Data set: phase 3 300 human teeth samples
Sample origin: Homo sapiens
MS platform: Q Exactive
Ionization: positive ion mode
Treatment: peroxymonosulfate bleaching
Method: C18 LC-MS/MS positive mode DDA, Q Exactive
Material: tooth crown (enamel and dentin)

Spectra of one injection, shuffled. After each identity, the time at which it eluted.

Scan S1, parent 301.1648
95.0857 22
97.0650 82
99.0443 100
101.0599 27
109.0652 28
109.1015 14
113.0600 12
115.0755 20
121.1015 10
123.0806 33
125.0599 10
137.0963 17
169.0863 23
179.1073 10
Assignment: Composition C15H25O6+; not identified further. Retention time: 3.8 min.
Peak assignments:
  95.0857 C7H11+
  97.0650 C6H9O+
  99.0443 C5H7O2+
  101.0599 C5H9O2+
  109.0652 C7H9O+
  109.1015 C8H13+
  113.0600 C6H9O2+
  115.0755 C6H11O2+
  121.1015 C9H13+
  125.0599 C7H9O2+
  137.0963 C9H13O+
  169.0863 C9H13O3+
  179.1073 C11H15O2+

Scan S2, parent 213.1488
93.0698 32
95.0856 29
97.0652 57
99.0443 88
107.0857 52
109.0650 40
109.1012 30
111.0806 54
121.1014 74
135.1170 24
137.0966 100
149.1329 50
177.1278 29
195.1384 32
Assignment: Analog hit: 12-Hydroxy lauric acid | O=C(O)CCCCCCCCCCCO | [M+H-H2O]+ | delta +13.9793 | +O -H2. Ion formula C12H21O3+. Treat the relationship as a lead only. Retention time: 3.6 min.
Peak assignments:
  93.0698 C7H9+
  95.0856 C7H11+
  97.0652 C6H9O+
  99.0443 C5H7O2+
  107.0857 C8H11+
  109.0650 C7H9O+
  109.1012 C8H13+
  111.0806 C7H11O+
  121.1014 C9H13+ loss of C3H8O3
  135.1170 C10H15+ loss of C2H6O3
  137.0966 C9H13O+ loss of C3H8O2
  177.1278 C12H17O+ loss of 2 H2O
  195.1384 C12H19O2+ loss of H2O

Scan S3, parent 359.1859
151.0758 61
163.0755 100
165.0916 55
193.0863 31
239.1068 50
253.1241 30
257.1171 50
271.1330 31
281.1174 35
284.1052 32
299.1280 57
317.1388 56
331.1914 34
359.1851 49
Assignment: Composition C21H27O5+; not identified further. Retention time: 5.2 min.
Peak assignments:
  151.0758 C9H11O2+
  163.0755 C10H11O2+
  165.0916 C10H13O2+
  193.0863 C11H13O3+
  239.1068 C16H15O2+
  257.1171 C16H17O3+
  271.1330 C17H19O3+ loss of C4H8O2
  281.1174 C18H17O3+ loss of C3H10O2
  284.1052 C17H16O4+•
  299.1280 C18H19O4+ loss of C3H8O
  317.1388 C18H21O5+ loss of C3H6
  331.1914 C20H27O4+ loss of CO
  359.1851 C21H27O5+ precursor

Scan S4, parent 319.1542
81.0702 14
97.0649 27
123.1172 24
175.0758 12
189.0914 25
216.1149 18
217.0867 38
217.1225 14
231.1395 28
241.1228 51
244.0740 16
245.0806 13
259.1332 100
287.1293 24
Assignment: Composition C18H23O5+; not identified further. Retention time: 4.9 min.
Peak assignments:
  81.0702 C6H9+
  97.0649 C6H9O+
  123.1172 C9H15+
  175.0758 C11H11O2+
  189.0914 C12H13O2+
  216.1149 C14H16O2+•
  217.0867 C13H13O3+
  217.1225 C14H17O2+
  231.1395 C15H19O2+ loss of C3H4O3
  241.1228 C16H17O2+ loss of C2H6O3
  244.0740 C14H12O4+•
  245.0806 C14H13O4+ loss of C4H10O
  259.1332 C16H19O3+ loss of C2H4O2
  287.1293 C17H19O4+ loss of CH4O

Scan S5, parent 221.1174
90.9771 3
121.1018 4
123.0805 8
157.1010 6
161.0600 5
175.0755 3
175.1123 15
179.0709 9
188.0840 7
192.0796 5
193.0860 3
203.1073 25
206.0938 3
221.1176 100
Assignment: C13H17O3+; most likely C13H16O3 as [M+H]+. No structure assigned. Retention time: 4.3 min.
Peak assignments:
  121.1018 C9H13+
  157.1010 C12H13+ loss of CH2O2 + H2O
  161.0600 C10H9O2+ loss of C3H8O
  175.0755 C11H11O2+ loss of C2H6O
  175.1123 C12H15O+ loss of CH2O2
  179.0709 C10H11O3+ loss of C3H6
  188.0840 C12H12O2+•
  193.0860 C11H13O3+ loss of C2H4
  203.1073 C13H15O2+ loss of H2O
  206.0938 C12H14O3+•
  221.1176 C13H17O3+ precursor
Possible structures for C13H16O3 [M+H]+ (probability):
  4-hydroxy-3-propyl-5,6,7,8-tetrahydronaphthalene-1,2-dione, CCCC1=C(O)C2=C(CCCC2)C(=O)C1=O: 30%
  6-hydroxy-3,4,5,7-tetramethyl-3,4-dihydroisochromen-8-one, CC1=C(O)C(C)=C2C(=COC(C)C2C)C1=O: 9%
  4-[(E)-but-2-enoyl]-3,5,5-trimethylcyclohex-3-ene-1,2-dione, CC=CC(=O)C1=C(C)C(=O)C(=O)CC1(C)C: 7%
  8-hydroxy-3,4,7,7-tetramethyl-8H-isochromen-6-one, CC1=C(C)C2=CC(=O)C(C)(C)C(O)C2=CO1: 4%
  6,7-diethyl-3,4-dihydro-2H-chromene-5,8-dione, CCC1=C(CC)C(=O)C2=C(CCCO2)C1=O: 4%
  something else: 46%

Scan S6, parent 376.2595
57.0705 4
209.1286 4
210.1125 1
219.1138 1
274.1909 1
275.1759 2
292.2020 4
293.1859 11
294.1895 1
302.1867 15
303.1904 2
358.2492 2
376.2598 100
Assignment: Composition C21H34N3O3+; not identified further. Likely class: Benzene and substituted derivatives. Retention time: 4.9 min.
Peak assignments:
  57.0705 C4H9+
  209.1286 C11H17N2O2+
  210.1125 C11H16NO3+
  275.1759 C16H23N2O2+
  292.2020 C16H26N3O2+ loss of C5H8O
  293.1859 C16H25N2O3+ loss of C5H9N
  302.1867 C17H24N3O2+ loss of C4H10O
  358.2492 C21H32N3O2+ loss of H2O
  376.2598 C21H34N3O3+ precursor

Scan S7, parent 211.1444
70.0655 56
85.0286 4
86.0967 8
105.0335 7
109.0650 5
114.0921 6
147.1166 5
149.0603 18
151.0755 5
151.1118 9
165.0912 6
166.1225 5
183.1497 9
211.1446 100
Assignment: [M+H]+ of C11H18N2O2. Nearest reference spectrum Cyclo(proline-leucine), CC(C)CC1NC(=O)C2CCCN2C1=O; the fit is partial, so an isomer is as likely. Retention time: 2.5 min.
Peak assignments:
  70.0655 C4H8N+
  86.0967 C5H12N+
  114.0921 C6H12NO+ loss of C5H7NO
  166.1225 C10H16NO+ loss of CH3NO
  183.1497 C10H19N2O+ loss of CO
  211.1446 C11H19N2O2+ precursor

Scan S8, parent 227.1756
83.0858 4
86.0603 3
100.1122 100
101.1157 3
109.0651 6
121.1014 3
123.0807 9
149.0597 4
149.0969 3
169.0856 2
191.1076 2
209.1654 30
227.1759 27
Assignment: Composition C12H23N2O2+; not identified further. Retention time: 1.4 min.
Peak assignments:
  83.0858 C6H11+
  100.1122 C6H14N+
  109.0651 C7H9O+
  209.1654 C12H21N2O+ loss of H2O
  227.1759 C12H23N2O2+ precursor
